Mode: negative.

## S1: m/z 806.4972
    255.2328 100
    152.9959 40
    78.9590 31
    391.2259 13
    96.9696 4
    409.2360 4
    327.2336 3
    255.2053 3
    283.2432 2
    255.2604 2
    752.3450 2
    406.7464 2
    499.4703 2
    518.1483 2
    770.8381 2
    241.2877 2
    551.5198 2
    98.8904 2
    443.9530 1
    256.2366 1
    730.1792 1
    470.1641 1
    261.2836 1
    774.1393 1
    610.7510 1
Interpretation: Lipid PS 38:6 (C44H74NO10P, [M-H]-); chains and positions are not fixed. CE 27.5.
Annotated peaks: m/z 78.9590 O3P-; m/z 152.9959 C3H6O5P-; m/z 255.2328 C16H31O2-; m/z 391.2259 C19H36O6P-

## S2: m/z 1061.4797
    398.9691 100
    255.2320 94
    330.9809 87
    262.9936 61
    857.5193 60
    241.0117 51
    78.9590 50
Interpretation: Unknown. CE 27.5.

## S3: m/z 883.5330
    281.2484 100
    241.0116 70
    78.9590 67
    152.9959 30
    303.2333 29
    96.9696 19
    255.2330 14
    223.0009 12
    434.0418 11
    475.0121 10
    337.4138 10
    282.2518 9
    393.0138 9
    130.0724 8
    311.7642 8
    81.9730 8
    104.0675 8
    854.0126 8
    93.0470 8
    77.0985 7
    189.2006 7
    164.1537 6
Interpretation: [M-H]- of PI 18:1_20:4, C47H81O13P (rule-based lipid annotation). CE 27.5.
Annotated peaks: m/z 78.9590 O3P-; m/z 96.9696 H2O4P-; m/z 152.9959 C3H6O5P-; m/z 223.0009 C6H8O7P-; m/z 241.0116 C6H10O8P-; m/z 255.2330 C16H31O2-; m/z 281.2484 C18H33O2-; m/z 303.2333 C20H31O2-

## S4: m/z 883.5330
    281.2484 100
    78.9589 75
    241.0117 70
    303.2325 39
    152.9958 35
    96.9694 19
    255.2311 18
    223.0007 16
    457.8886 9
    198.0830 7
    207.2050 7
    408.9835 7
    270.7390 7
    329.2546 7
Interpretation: Head-group and chain ions give phosphatidylinositol: PI 18:1_20:4, C47H81O13P, [M-H]-. Chain lengths come from the fragments; sn-positions and double-bond positions are open. CE 27.5.
Annotated peaks: m/z 78.9589 O3P-; m/z 96.9694 H2O4P-; m/z 152.9958 C3H6O5P-; m/z 223.0007 C6H8O7P-; m/z 241.0117 C6H10O8P-; m/z 281.2484 C18H33O2-; m/z 303.2325 C20H31O2-

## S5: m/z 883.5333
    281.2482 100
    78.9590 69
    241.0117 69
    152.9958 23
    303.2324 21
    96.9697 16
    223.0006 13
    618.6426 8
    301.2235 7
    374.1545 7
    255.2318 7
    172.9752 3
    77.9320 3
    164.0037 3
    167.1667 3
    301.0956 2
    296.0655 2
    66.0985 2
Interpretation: Fragments are those of a phosphatidylinositol. Mass fits PI 18:1_20:4, C47H81O13P, as [M-H]-. CE 27.5.
Annotated peaks: m/z 78.9590 O3P-; m/z 96.9697 H2O4P-; m/z 152.9958 C3H6O5P-; m/z 223.0006 C6H8O7P-; m/z 241.0117 C6H10O8P-; m/z 255.2318 C16H31O2-; m/z 281.2482 C18H33O2-; m/z 303.2324 C20H31O2-

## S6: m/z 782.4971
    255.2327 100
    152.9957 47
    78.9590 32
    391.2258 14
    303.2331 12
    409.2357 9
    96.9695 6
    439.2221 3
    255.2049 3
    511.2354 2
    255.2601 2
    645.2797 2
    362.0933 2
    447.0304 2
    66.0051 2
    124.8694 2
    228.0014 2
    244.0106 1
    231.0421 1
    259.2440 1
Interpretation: C42H73NO10P-; most likely C42H74NO10P as [M-H]-. No structure assigned. CE 27.5.
Annotated peaks: m/z 78.9590 O3P-; m/z 96.9695 H2O4P-; m/z 152.9957 C3H6O5P-; m/z 255.2327 C16H31O2-; m/z 303.2331 C20H31O2-; m/z 391.2258 C19H36O6P-; m/z 409.2357 C19H38O7P-

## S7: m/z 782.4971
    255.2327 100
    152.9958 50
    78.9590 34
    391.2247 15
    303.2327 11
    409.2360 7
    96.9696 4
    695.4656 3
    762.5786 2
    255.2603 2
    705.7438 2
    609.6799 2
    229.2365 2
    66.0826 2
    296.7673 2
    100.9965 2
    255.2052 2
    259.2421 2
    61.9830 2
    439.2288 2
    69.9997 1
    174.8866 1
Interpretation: C42H73NO10P-; most likely C42H74NO10P as [M-H]-. No structure assigned. Likely class: Glycerophospholipids. CE 27.5.
Annotated peaks: m/z 78.9590 O3P-; m/z 152.9958 C3H6O5P-; m/z 255.2327 C16H31O2-; m/z 303.2327 C20H31O2-; m/z 391.2247 C19H36O6P-; m/z 409.2360 C19H38O7P-

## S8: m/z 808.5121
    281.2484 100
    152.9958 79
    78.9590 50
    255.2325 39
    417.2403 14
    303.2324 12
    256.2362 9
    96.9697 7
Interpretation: C44H75NO10P-; most likely C44H76NO10P as [M-H]-. No structure assigned. Likely class: Glycerophospholipids. CE 27.5.
Annotated peaks: m/z 78.9590 O3P-; m/z 96.9697 H2O4P-; m/z 152.9958 C3H6O5P-; m/z 255.2325 C16H31O2-; m/z 281.2484 C18H33O2-; m/z 303.2324 C20H31O2-; m/z 417.2403 C21H38O6P-

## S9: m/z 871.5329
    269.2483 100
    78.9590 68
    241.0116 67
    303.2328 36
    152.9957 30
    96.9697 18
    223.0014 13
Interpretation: Fragments are those of a phosphatidylinositol. Mass fits PI 17:0_20:4, C46H81O13P, as [M-H]-. CE 27.5.
Annotated peaks: m/z 78.9590 O3P-; m/z 96.9697 H2O4P-; m/z 152.9957 C3H6O5P-; m/z 223.0014 C6H8O7P-; m/z 241.0116 C6H10O8P-; m/z 269.2483 C17H33O2-; m/z 303.2328 C20H31O2-

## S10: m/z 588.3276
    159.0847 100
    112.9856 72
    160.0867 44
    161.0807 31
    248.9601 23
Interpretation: No annotation. CE 27.5.

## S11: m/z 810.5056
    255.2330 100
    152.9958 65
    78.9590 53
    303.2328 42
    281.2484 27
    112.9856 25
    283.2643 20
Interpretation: Unassigned. CE 27.5.

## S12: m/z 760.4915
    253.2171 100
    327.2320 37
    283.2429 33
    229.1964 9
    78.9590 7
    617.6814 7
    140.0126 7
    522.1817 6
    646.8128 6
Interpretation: Level 3: PE 16:1_22:6 | C43H72NO8P | [M-H]-. CE 27.5.
Annotated peaks: m/z 78.9590 O3P-; m/z 140.0126 C2H7NO4P-; m/z 229.1964 C17H25-; m/z 253.2171 C16H29O2-; m/z 283.2429 C21H31-; m/z 327.2320 C22H31O2-

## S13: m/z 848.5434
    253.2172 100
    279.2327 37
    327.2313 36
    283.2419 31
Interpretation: C47H79NO10P-; most likely C46H78NO8P as [M+HCOO]-. No structure assigned. Likely class: Glycerophospholipids. CE 27.5.
Annotated peaks: m/z 253.2172 C16H29O2-; m/z 279.2327 C18H31O2-; m/z 327.2313 C15H36O5P-

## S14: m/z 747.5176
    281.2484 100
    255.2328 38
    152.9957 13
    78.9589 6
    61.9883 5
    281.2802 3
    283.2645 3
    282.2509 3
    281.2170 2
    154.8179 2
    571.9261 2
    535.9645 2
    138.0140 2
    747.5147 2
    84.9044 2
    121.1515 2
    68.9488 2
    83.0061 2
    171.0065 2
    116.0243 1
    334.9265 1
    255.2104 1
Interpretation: Level 3: PG 16:0_18:1 | C40H77O10P | [M-H]-. CE 27.5.
Annotated peaks: m/z 78.9589 O3P-; m/z 152.9957 C3H6O5P-; m/z 255.2328 C16H31O2-; m/z 281.2484 C18H33O2-; m/z 747.5147 C40H76O10P- precursor

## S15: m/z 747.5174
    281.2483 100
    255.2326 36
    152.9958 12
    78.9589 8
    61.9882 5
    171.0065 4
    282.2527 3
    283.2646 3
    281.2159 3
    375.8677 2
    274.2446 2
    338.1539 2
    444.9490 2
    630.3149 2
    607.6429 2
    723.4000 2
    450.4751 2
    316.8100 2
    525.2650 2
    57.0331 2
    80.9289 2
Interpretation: PG 16:0_18:1, C40H77O10P, [M-H]-; phosphatidylglycerol (or its isomer BMP) by its class-specific fragments. CE 27.5.
Annotated peaks: m/z 78.9589 O3P-; m/z 152.9958 C3H6O5P-; m/z 255.2326 C16H31O2-; m/z 281.2483 C18H33O2-

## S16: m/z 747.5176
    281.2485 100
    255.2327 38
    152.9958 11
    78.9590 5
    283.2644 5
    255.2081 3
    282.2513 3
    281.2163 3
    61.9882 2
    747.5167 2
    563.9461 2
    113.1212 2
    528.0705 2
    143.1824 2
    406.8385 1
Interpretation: [M-H]- of PG 16:0_18:1, C40H77O10P (rule-based lipid annotation). CE 27.5.
Annotated peaks: m/z 78.9590 O3P-; m/z 152.9958 C3H6O5P-; m/z 255.2327 C16H31O2-; m/z 281.2485 C18H33O2-; m/z 283.2644 C18H35O2-; m/z 747.5167 C40H76O10P- precursor

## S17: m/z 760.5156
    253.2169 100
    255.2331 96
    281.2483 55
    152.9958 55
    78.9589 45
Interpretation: C40H75NO10P-; most likely C40H76NO10P as [M-H]-. No structure assigned. CE 27.5.
Annotated peaks: m/z 78.9589 O3P-; m/z 152.9958 C3H6O5P-; m/z 253.2169 C16H29O2-; m/z 255.2331 C16H31O2-; m/z 281.2483 C18H33O2-

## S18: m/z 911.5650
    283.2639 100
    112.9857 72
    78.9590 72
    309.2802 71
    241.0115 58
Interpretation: C49H84O13P-; most likely C49H85O13P as [M-H]-. No structure assigned. Likely class: Glycerophospholipids. CE 27.5.
Annotated peaks: m/z 78.9590 O3P-; m/z 241.0115 C6H10O8P-; m/z 283.2639 C18H35O2-; m/z 309.2802 C20H37O2-
